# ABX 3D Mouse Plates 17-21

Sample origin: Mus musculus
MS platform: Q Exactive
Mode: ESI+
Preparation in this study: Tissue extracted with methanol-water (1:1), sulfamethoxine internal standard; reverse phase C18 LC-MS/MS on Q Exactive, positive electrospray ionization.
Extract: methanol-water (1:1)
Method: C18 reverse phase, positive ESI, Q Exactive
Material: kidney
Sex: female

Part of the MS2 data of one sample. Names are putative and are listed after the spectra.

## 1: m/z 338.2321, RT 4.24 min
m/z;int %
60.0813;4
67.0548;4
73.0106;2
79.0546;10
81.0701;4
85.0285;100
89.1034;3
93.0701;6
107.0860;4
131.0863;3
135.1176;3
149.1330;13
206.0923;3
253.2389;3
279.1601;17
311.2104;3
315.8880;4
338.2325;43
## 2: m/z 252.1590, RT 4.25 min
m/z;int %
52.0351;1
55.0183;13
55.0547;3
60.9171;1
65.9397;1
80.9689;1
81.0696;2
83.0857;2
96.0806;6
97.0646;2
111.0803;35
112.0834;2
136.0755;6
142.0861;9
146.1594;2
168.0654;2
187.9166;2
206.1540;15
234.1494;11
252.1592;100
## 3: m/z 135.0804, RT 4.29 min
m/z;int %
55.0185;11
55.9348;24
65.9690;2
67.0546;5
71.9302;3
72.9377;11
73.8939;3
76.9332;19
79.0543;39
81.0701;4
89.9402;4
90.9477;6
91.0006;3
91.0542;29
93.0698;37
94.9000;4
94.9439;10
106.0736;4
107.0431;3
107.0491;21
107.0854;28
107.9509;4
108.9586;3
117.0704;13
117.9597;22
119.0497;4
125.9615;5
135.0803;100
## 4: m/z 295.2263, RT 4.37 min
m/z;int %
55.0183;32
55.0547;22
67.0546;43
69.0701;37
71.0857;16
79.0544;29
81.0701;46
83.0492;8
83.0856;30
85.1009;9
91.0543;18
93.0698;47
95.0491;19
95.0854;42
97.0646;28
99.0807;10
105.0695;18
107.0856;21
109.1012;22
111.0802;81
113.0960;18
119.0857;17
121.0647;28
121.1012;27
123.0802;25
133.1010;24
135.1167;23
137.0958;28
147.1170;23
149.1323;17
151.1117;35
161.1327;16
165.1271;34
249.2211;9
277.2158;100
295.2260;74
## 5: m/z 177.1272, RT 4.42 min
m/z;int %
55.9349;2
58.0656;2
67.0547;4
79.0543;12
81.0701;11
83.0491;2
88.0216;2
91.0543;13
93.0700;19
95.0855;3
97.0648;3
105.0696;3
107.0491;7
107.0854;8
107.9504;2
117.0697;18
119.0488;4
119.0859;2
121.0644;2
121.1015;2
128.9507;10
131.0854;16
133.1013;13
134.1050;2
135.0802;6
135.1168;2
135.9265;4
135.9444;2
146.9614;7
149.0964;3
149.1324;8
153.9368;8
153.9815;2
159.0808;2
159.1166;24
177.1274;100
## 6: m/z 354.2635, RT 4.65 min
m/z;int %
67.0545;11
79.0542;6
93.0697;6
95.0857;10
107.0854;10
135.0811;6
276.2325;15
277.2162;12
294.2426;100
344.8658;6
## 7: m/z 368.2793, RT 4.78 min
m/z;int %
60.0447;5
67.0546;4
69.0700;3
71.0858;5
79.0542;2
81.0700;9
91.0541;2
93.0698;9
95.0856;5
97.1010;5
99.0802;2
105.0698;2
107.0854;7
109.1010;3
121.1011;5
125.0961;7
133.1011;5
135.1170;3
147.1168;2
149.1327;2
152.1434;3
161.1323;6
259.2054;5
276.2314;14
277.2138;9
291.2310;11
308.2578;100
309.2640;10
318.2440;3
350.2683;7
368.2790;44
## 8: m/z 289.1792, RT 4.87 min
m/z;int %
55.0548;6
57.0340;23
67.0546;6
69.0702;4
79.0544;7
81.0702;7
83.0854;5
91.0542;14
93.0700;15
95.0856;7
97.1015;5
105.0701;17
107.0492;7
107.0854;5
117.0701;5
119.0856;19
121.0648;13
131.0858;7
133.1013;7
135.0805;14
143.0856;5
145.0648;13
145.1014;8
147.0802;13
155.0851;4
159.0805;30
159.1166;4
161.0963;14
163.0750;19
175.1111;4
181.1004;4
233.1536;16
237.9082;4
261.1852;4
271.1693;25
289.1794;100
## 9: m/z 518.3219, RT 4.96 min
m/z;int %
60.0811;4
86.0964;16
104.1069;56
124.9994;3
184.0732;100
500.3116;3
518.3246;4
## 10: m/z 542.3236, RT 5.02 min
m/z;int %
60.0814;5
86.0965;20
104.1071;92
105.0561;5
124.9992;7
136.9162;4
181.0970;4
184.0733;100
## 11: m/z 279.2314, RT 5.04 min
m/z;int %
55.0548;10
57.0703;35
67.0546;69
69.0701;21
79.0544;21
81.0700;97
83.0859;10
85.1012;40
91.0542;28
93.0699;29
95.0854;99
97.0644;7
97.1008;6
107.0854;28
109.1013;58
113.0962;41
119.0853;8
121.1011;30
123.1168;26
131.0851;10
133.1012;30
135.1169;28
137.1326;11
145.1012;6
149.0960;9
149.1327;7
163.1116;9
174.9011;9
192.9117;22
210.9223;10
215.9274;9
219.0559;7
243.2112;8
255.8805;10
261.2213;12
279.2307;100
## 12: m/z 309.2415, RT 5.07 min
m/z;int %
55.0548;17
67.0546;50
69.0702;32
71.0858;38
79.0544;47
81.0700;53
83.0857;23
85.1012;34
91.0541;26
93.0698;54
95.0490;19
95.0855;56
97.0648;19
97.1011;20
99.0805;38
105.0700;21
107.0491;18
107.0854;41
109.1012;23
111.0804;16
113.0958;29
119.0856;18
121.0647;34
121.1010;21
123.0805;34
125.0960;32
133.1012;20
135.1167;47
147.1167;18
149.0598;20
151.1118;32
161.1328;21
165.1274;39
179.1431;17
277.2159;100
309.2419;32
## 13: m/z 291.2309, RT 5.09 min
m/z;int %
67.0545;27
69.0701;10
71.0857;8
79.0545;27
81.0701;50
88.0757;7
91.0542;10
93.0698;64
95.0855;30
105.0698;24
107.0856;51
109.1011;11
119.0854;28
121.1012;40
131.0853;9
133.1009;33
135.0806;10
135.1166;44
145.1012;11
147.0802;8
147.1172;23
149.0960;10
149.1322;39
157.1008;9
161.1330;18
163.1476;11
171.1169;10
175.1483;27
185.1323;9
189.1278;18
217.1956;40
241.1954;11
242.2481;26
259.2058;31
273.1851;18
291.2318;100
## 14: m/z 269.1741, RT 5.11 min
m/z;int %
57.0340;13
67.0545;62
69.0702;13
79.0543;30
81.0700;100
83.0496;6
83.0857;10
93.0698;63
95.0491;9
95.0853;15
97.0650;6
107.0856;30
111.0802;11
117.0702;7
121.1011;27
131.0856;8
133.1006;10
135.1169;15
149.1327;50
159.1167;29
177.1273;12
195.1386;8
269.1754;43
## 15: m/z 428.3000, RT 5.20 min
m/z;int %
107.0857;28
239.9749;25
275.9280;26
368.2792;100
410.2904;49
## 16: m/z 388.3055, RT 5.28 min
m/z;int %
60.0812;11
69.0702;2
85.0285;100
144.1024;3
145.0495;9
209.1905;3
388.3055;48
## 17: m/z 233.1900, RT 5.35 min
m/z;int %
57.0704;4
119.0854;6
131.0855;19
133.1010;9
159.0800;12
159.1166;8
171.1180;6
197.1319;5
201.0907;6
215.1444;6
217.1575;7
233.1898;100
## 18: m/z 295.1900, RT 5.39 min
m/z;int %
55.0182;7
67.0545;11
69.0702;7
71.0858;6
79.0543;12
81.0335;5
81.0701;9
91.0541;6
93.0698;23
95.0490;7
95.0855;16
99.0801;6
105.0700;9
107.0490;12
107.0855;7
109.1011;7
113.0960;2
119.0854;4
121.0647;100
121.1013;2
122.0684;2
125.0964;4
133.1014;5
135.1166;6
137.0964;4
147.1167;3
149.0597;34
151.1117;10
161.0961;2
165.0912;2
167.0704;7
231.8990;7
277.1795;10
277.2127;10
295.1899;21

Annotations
1 (338.2321): [M+H]+ of CAR 12:3, C19H31NO4 (rule-based lipid annotation).
Fragment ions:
60.0813 C3H10N+
79.0546 C6H7+
81.0701 C6H9+
85.0285 C4H5O2+
93.0701 C7H9+
149.1330 C11H17+ (loss of C8H15NO4)
279.1601 C16H23O4+ (loss of C3H9N)
338.2325 precursor
2 (252.1590): C14H22NO3+; most likely C14H21NO3 as [M+H]+. No structure assigned. Estimated probability 0.81.
Fragment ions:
55.0183 C3H3O+ (loss of C11H19NO2)
55.0547 C4H7+ (loss of C10H15NO3)
81.0696 C6H9+ (loss of C8H13NO3)
83.0857 C6H11+ (loss of C8H11NO3)
96.0806 C6H10N+ (loss of C8H12O3)
97.0646 C6H9O+ (loss of C8H13NO2)
111.0803 C7H11O+ (loss of C7H11NO2)
136.0755 C8H10NO+ (loss of C6H12O2)
142.0861 C7H12NO2+ (loss of C7H10O)
168.0654 C8H10NO3+ (loss of C6H12)
206.1540 C13H20NO+ (loss of CH2O2)
234.1494 C14H20NO2+ (loss of H2O)
252.1592 precursor
3 (135.0804): Composition C9H11O+; not identified further. Estimated probability 1.00.
Fragment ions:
55.0185 C3H3O+ (loss of C6H8)
67.0546 C5H7+ (loss of C4H4O)
79.0543 C6H7+ (loss of C3H4O)
81.0701 C6H9+ (loss of C3H2O)
91.0542 C7H7+ (loss of C2H4O)
93.0698 C7H9+ (loss of C2H2O)
107.0491 C7H7O+ (loss of C2H4)
107.0854 C8H11+ (loss of CO)
117.0704 C9H9+ (loss of H2O)
119.0497 C8H7O+ (loss of CH4)
135.0803 precursor
Candidates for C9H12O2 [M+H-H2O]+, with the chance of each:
3a-hydroxy-5,6,7,7a-tetrahydro-4H-inden-1-one, O=C1C=CC2(O)CCCCC12 0.05
7-hydroxy-3a,4,5,6,7,7a-hexahydroinden-1-one, O=C1C=CC2CCCC(O)C12 0.03
3-(cyclohexen-1-yl)prop-2-enoic acid, O=C(O)C=CC1=CCCCC1 0.03
not listed 0.89
4 (295.2263): Composition C18H31O3+; not identified further.
Fragment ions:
55.0183 C3H3O+
55.0547 C4H7+
67.0546 C5H7+
69.0701 C5H9+
71.0857 C5H11+
79.0544 C6H7+
81.0701 C6H9+
83.0492 C5H7O+
83.0856 C6H11+
85.1009 C6H13+
91.0543 C7H7+
93.0698 C7H9+
95.0491 C6H7O+
95.0854 C7H11+
97.0646 C6H9O+ (loss of C12H22O2)
99.0807 C6H11O+ (loss of C12H20O2)
105.0695 C8H9+ (loss of C10H22O3)
107.0856 C8H11+ (loss of C10H20O3)
109.1012 C8H13+ (loss of C10H18O3)
111.0802 C7H11O+ (loss of C11H20O2)
113.0960 C7H13O+ (loss of C11H18O2)
119.0857 C9H11+ (loss of C9H20O3)
121.0647 C8H9O+ (loss of C10H22O2)
121.1012 C9H13+ (loss of C9H18O3)
123.0802 C8H11O+ (loss of C10H20O2)
133.1010 C10H13+ (loss of C8H18O3)
135.1167 C10H15+ (loss of C8H16O3)
137.0958 C9H13O+ (loss of C9H18O2)
147.1170 C11H15+ (loss of C7H16O3)
149.1323 C11H17+ (loss of C7H14O3)
151.1117 C10H15O+ (loss of C8H16O2)
161.1327 C12H17+ (loss of C6H14O3)
165.1271 C11H17O+ (loss of C7H14O2)
249.2211 C17H29O+ (loss of CH2O2)
277.2158 C18H29O2+ (loss of H2O)
295.2260 precursor
5 (177.1272): Composition C12H17O+; not identified further.
Fragment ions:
67.0547 C5H7+ (loss of C7H10O)
79.0543 C6H7+ (loss of C6H10O)
81.0701 C6H9+ (loss of C6H8O)
83.0491 C5H7O+ (loss of C7H10)
91.0543 C7H7+ (loss of C5H10O)
93.0700 C7H9+ (loss of C5H8O)
95.0855 C7H11+ (loss of C5H6O)
97.0648 C6H9O+ (loss of C6H8)
105.0696 C8H9+ (loss of C4H8O)
107.0491 C7H7O+ (loss of C5H10)
107.0854 C8H11+ (loss of C4H6O)
117.0697 C9H9+ (loss of C3H8O)
119.0488 C8H7O+ (loss of C4H10)
119.0859 C9H11+ (loss of C3H6O)
121.0644 C8H9O+ (loss of C4H8)
121.1015 C9H13+ (loss of C3H4O)
131.0854 C10H11+ (loss of C2H6O)
133.1013 C10H13+ (loss of C2H4O)
135.0802 C9H11O+ (loss of C3H6)
135.1168 C10H15+ (loss of C2H2O)
149.0964 C10H13O+ (loss of C2H4)
149.1324 C11H17+ (loss of CO)
159.1166 C12H15+ (loss of H2O)
177.1274 precursor
6 (354.2635): Composition C20H36NO4+; not identified further. Estimated probability 0.99.
Fragment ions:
67.0545 C5H7+
79.0542 C6H7+
93.0697 C7H9+
95.0857 C7H11+
107.0854 C8H11+
135.0811 C9H11O+
276.2325 C18H30NO+ (loss of C2H6O3)
277.2162 C18H29O2+ (loss of C2H7NO2)
294.2426 C18H32NO2+ (loss of C2H4O2)
7 (368.2793): Composition C21H38NO4+; not identified further.
Fragment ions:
60.0447 C2H6NO+
67.0546 C5H7+
71.0858 C5H11+
81.0700 C6H9+
93.0698 C7H9+
95.0856 C7H11+
97.1010 C7H13+
107.0854 C8H11+
121.1011 C9H13+
125.0961 C8H13O+
133.1011 C10H13+
161.1323 C12H17+
259.2054 C18H27O+ (loss of C3H11NO3)
276.2314 C18H30NO+ (loss of C3H8O3)
291.2310 C19H31O2+ (loss of C2H7NO2)
308.2578 C19H34NO2+ (loss of C2H4O2)
350.2683 C21H36NO3+ (loss of H2O)
368.2790 precursor
8 (289.1792): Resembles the [M+H-H2O]+ spectrum of FA 18:4;O (m/z 275.2006); the precursor differs by +O -H2. Ion formula C18H25O3+. The link is tentative.
Fragment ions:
55.0548 C4H7+
57.0340 C3H5O+
67.0546 C5H7+
69.0702 C5H9+
79.0544 C6H7+
81.0702 C6H9+
83.0854 C6H11+
91.0542 C7H7+ (loss of C11H18O3)
93.0700 C7H9+ (loss of C11H16O3)
95.0856 C7H11+ (loss of C11H14O3)
97.1015 C7H13+ (loss of C11H12O3)
105.0701 C8H9+ (loss of C10H16O3)
107.0492 C7H7O+ (loss of C11H18O2)
107.0854 C8H11+ (loss of C10H14O3)
117.0701 C9H9+ (loss of C9H16O3)
119.0856 C9H11+ (loss of C9H14O3)
121.0648 C8H9O+ (loss of C10H16O2)
131.0858 C10H11+ (loss of C8H14O3)
133.1013 C10H13+ (loss of C8H12O3)
135.0805 C9H11O+ (loss of C9H14O2)
143.0856 C11H11+ (loss of C7H14O3)
145.0648 C10H9O+ (loss of C8H16O2)
145.1014 C11H13+ (loss of C7H12O3)
147.0802 C10H11O+ (loss of C8H14O2)
159.0805 C11H11O+ (loss of C7H14O2)
159.1166 C12H15+ (loss of C6H10O3)
161.0963 C11H13O+ (loss of C7H12O2)
163.0750 C10H11O2+ (loss of C8H14O)
175.1111 C12H15O+ (loss of C6H10O2)
233.1536 C15H21O2+ (loss of C3H4O)
271.1693 C18H23O2+ (loss of H2O)
289.1794 precursor
9 (518.3219): lysophosphatidylcholine; LPC 18:3; C26H48NO7P; [M+H]+.
Fragment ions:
60.0811 C3H10N+
86.0964 C5H12N+
104.1069 C5H14NO+
184.0732 C5H15NO4P+
518.3246 precursor
10 (542.3236): LPC 20:5, C28H48NO7P, [M+H]+; lysophosphatidylcholine by its class-specific fragments.
Fragment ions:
60.0814 C3H10N+
86.0965 C5H12N+
104.1071 C5H14NO+
124.9992 C2H6O4P+
184.0733 C5H15NO4P+
11 (279.2314): Composition C18H31O2+; not identified further. Class: Fatty Acyls. Estimated probability 1.00.
Fragment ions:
55.0548 C4H7+
57.0703 C4H9+
67.0546 C5H7+
69.0701 C5H9+
79.0544 C6H7+
81.0700 C6H9+ (loss of C12H22O2)
83.0859 C6H11+ (loss of C12H20O2)
85.1012 C6H13+ (loss of C12H18O2)
91.0542 C7H7+ (loss of C11H24O2)
93.0699 C7H9+ (loss of C11H22O2)
95.0854 C7H11+ (loss of C11H20O2)
97.0644 C6H9O+ (loss of C12H22O)
97.1008 C7H13+ (loss of C11H18O2)
107.0854 C8H11+ (loss of C10H20O2)
109.1013 C8H13+ (loss of C10H18O2)
113.0962 C7H13O+ (loss of C11H18O)
119.0853 C9H11+ (loss of C9H20O2)
121.1011 C9H13+ (loss of C9H18O2)
123.1168 C9H15+ (loss of C9H16O2)
131.0851 C10H11+ (loss of C8H20O2)
133.1012 C10H13+ (loss of C8H18O2)
135.1169 C10H15+ (loss of C8H16O2)
137.1326 C10H17+ (loss of C8H14O2)
145.1012 C11H13+ (loss of C7H18O2)
149.0960 C10H13O+ (loss of C8H18O)
149.1327 C11H17+ (loss of C7H14O2)
163.1116 C11H15O+ (loss of C7H16O)
243.2112 C18H27+ (loss of 2 H2O)
261.2213 C18H29O+ (loss of H2O)
279.2307 precursor
12 (309.2415): Level 3: related to FA 18:3;O, with +CH2 (+14.0157 Da). That gives C19H32O3 ([M+H]+). Suggests one more CH2 (methylated form or homolog). The formula is firmer than the structure.
Fragment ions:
55.0548 C4H7+
67.0546 C5H7+
69.0702 C5H9+
71.0858 C5H11+
79.0544 C6H7+
81.0700 C6H9+
83.0857 C6H11+
85.1012 C6H13+
91.0541 C7H7+
93.0698 C7H9+
95.0490 C6H7O+
95.0855 C7H11+
97.0648 C6H9O+
97.1011 C7H13+
99.0805 C6H11O+
105.0700 C8H9+
107.0491 C7H7O+
107.0854 C8H11+
109.1012 C8H13+
111.0804 C7H11O+ (loss of C12H22O2)
113.0958 C7H13O+ (loss of C12H20O2)
119.0856 C9H11+ (loss of C10H22O3)
121.0647 C8H9O+ (loss of C11H24O2)
121.1010 C9H13+ (loss of C10H20O3)
123.0805 C8H11O+ (loss of C11H22O2)
125.0960 C8H13O+ (loss of C11H20O2)
133.1012 C10H13+ (loss of C9H20O3)
135.1167 C10H15+ (loss of C9H18O3)
147.1167 C11H15+ (loss of C8H18O3)
151.1118 C10H15O+ (loss of C9H18O2)
161.1328 C12H17+ (loss of C7H16O3)
165.1274 C11H17O+ (loss of C8H16O2)
179.1431 C12H19O+ (loss of C7H14O2)
277.2159 C18H29O2+ (loss of CH4O)
309.2419 precursor
13 (291.2309): Composition C19H31O2+; not identified further. Class: Fatty Acyls.
Fragment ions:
67.0545 C5H7+
69.0701 C5H9+
71.0857 C5H11+
79.0545 C6H7+
81.0701 C6H9+
91.0542 C7H7+
93.0698 C7H9+ (loss of C12H22O2)
95.0855 C7H11+ (loss of C12H20O2)
105.0698 C8H9+ (loss of C11H22O2)
107.0856 C8H11+ (loss of C11H20O2)
109.1011 C8H13+ (loss of C11H18O2)
119.0854 C9H11+ (loss of C10H20O2)
121.1012 C9H13+ (loss of C10H18O2)
131.0853 C10H11+ (loss of C9H20O2)
133.1009 C10H13+ (loss of C9H18O2)
135.0806 C9H11O+ (loss of C10H20O)
135.1166 C10H15+ (loss of C9H16O2)
145.1012 C11H13+ (loss of C8H18O2)
147.0802 C10H11O+ (loss of C9H20O)
147.1172 C11H15+ (loss of C8H16O2)
149.0960 C10H13O+ (loss of C9H18O)
149.1322 C11H17+ (loss of C8H14O2)
157.1008 C12H13+ (loss of C7H18O2)
161.1330 C12H17+ (loss of C7H14O2)
163.1476 C12H19+ (loss of C7H12O2)
175.1483 C13H19+ (loss of C6H12O2)
189.1278 C13H17O+ (loss of C6H14O)
217.1956 C16H25+ (loss of C3H6O2)
241.1954 C18H25+ (loss of CH6O2)
259.2058 C18H27O+ (loss of CH4O)
291.2318 precursor
14 (269.1741): Composition C15H25O4+; not identified further. Estimated probability 1.00.
Fragment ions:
57.0340 C3H5O+
67.0545 C5H7+
69.0702 C5H9+
79.0543 C6H7+ (loss of C9H18O4)
81.0700 C6H9+ (loss of C9H16O4)
83.0496 C5H7O+ (loss of C10H18O3)
83.0857 C6H11+ (loss of C9H14O4)
93.0698 C7H9+ (loss of C8H16O4)
95.0491 C6H7O+ (loss of C9H18O3)
95.0853 C7H11+ (loss of C8H14O4)
97.0650 C6H9O+ (loss of C9H16O3)
107.0856 C8H11+ (loss of C7H14O4)
111.0802 C7H11O+ (loss of C8H14O3)
117.0702 C9H9+ (loss of C6H16O4)
121.1011 C9H13+ (loss of C6H12O4)
131.0856 C10H11+ (loss of C5H14O4)
133.1006 C10H13+ (loss of C5H12O4)
135.1169 C10H15+ (loss of C5H10O4)
149.1327 C11H17+ (loss of C4H8O4)
159.1167 C12H15+ (loss of C3H10O4)
177.1273 C12H17O+ (loss of C3H8O3)
195.1386 C12H19O2+ (loss of C3H6O2)
269.1754 precursor
15 (428.3000): Composition C23H42NO6+; not identified further. Estimated probability 0.96.
Fragment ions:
107.0857 C8H11+
368.2792 C21H38NO4+ (loss of C2H4O2)
410.2904 C23H40NO5+ (loss of H2O)
Candidates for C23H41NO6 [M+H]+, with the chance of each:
[2-acetamido-2-(acetyloxymethyl)-10-oxohexadecyl] acetate, CCCCCCC(=O)CCCCCCCC(COC(C)=O)(COC(C)=O)NC(C)=O 0.05
tris(4-carboxybutyl)-[(E)-oct-6-enyl]azanium, CC=CCCCCC[N+](CCCCC(=O)[O-])(CCCCC(=O)O)CCCCC(=O)O 0.04
tris(4-carboxybutyl)-[(E)-oct-4-enyl]azanium, CCCC=CCCC[N+](CCCCC(=O)[O-])(CCCCC(=O)O)CCCCC(=O)O 0.03
not listed 0.88
16 (388.3055): Level 3: CAR 14:0;O | C21H41NO5 | [M+H]+.
Fragment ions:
60.0812 C3H10N+
85.0285 C4H5O2+
145.0495 C6H9O4+
388.3055 precursor
17 (233.1900): Composition C16H25O+; not identified further. Estimated probability 0.95.
Fragment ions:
57.0704 C4H9+ (loss of C12H16O)
119.0854 C9H11+ (loss of C7H14O)
131.0855 C10H11+ (loss of C6H14O)
133.1010 C10H13+ (loss of C6H12O)
159.1166 C12H15+ (loss of C4H10O)
233.1898 precursor
Candidates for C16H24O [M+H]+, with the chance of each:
phenyl-(1,2,2,3-tetramethylcyclopentyl)methanol, CC1CCC(C)(C(O)c2ccccc2)C1(C)C 0.11
2-(1,1,2,3,3-pentamethyl-2H-inden-5-yl)ethanol, CC1C(C)(C)c2ccc(CCO)cc2C1(C)C 0.05
not listed 0.84
18 (295.1900): Composition C17H27O4+; not identified further.
Fragment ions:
55.0182 C3H3O+
67.0545 C5H7+
69.0702 C5H9+
71.0858 C5H11+
79.0543 C6H7+
81.0335 C5H5O+
81.0701 C6H9+
91.0541 C7H7+
93.0698 C7H9+
95.0490 C6H7O+
95.0855 C7H11+
99.0801 C6H11O+ (loss of C11H16O3)
105.0700 C8H9+ (loss of C9H18O4)
107.0490 C7H7O+ (loss of C10H20O3)
107.0855 C8H11+ (loss of C9H16O4)
109.1011 C8H13+ (loss of C9H14O4)
119.0854 C9H11+ (loss of C8H16O4)
121.0647 C8H9O+ (loss of C9H18O3)
133.1014 C10H13+ (loss of C7H14O4)
135.1166 C10H15+ (loss of C7H12O4)
137.0964 C9H13O+ (loss of C8H14O3)
149.0597 C9H9O2+ (loss of C8H18O2)
151.1117 C10H15O+ (loss of C7H12O3)
167.0704 C9H11O3+ (loss of C8H16O)
277.1795 C17H25O3+ (loss of H2O)
295.1899 precursor
